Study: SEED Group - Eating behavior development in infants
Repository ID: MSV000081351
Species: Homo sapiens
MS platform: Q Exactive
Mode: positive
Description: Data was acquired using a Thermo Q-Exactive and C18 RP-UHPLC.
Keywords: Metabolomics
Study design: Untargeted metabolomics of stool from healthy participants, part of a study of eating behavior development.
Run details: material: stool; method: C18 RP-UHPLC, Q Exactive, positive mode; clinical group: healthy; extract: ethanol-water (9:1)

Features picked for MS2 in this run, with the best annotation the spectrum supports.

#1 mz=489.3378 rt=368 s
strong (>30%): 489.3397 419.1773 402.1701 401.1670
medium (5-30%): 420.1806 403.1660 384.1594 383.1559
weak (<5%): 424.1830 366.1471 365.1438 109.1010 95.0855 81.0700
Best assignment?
No annotation.

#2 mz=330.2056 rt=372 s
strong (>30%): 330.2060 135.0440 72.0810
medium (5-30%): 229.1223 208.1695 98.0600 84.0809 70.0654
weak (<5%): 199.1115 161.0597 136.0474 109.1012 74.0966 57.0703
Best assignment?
The ion is C20H28NO3+.
Assigned peaks: m/z 70.0654 C4H8N+ | m/z 72.0810 C4H10N+ | m/z 84.0809 C5H10N+ | m/z 98.0600 C5H8NO+ | m/z 135.0440 C8H7O2+ | m/z 161.0597 C10H9O2+ | m/z 208.1695 C13H22NO+ | m/z 229.1223 C15H17O2+ | m/z 330.2060 precursor

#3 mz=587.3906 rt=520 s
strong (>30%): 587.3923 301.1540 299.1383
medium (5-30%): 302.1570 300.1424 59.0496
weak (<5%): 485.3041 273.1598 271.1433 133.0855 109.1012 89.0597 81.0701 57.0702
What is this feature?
Not annotated.
